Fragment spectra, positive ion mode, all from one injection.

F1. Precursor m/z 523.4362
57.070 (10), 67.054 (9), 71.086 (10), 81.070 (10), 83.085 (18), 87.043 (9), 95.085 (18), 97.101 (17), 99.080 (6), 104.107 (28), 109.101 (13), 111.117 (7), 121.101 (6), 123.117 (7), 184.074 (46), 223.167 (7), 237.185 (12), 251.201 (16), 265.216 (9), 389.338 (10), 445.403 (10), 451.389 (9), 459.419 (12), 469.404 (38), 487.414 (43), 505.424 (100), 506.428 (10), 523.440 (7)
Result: Formula only (level 4): ion C32H59O5+; adduct uncertain.
Fragment ions: 57.070 C4H9+; 67.054 C5H7+; 71.086 C5H11+; 81.070 C6H9+; 83.085 C6H11+; 87.043 C4H7O2+; 95.085 C7H11+; 97.101 C7H13+; 99.080 C6H11O+; 109.101 C8H13+; 111.117 C8H15+; 121.101 C9H13+; 123.117 C9H15+; 184.074 C9H12O4+•; 237.185 C15H25O2+; 251.201 C16H27O2+; 265.216 C17H29O2+; 445.403 C30H53O2+; 459.419 C31H55O2+; 469.404 C32H53O2+; 487.414 C32H55O3+; 505.424 C32H57O4+; 523.440 precursor

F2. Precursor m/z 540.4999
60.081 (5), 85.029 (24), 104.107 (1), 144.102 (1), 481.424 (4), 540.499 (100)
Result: CAR 26:0, C33H65NO4, [M+H]+; acylcarnitine by its class-specific fragments. The spectrum gives chain length, not branching or attachment site.
Fragment ions: 60.081 C3H10N+; 85.029 C4H5O2+; 104.107 C5H14NO+; 481.424 C30H57O4+; 540.499 precursor

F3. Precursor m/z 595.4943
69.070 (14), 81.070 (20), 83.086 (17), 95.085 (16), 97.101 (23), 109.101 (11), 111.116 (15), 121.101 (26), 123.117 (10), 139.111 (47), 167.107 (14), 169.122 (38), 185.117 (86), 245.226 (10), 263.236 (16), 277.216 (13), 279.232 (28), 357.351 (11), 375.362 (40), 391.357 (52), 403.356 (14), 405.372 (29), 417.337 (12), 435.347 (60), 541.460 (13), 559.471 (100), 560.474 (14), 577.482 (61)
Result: Ion formula probably C36H67O6+.
Fragment ions: 69.070 C5H9+; 81.070 C6H9+; 83.086 C6H11+; 95.085 C7H11+; 97.101 C7H13+; 109.101 C8H13+; 111.116 C8H15+; 121.101 C9H13+; 123.117 C9H15+; 139.111 C9H15O+; 167.107 C10H15O2+; 169.122 C10H17O2+; 185.117 C10H17O3+; 245.226 C18H29+; 263.236 C18H31O+; 277.216 C18H29O2+; 279.232 C18H31O2+; 357.351 C26H45+; 375.362 C26H47O+; 391.357 C26H47O2+; 403.356 C27H47O2+; 405.372 C27H49O2+; 435.347 C27H47O4+; 541.460 C36H61O3+; 559.471 C36H63O4+; 577.482 C36H65O5+

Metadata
Sample origin: Homo sapiens
MS platform: 6545 Q-TOF LC/MS
Dose: 30 uL injection
Dataset: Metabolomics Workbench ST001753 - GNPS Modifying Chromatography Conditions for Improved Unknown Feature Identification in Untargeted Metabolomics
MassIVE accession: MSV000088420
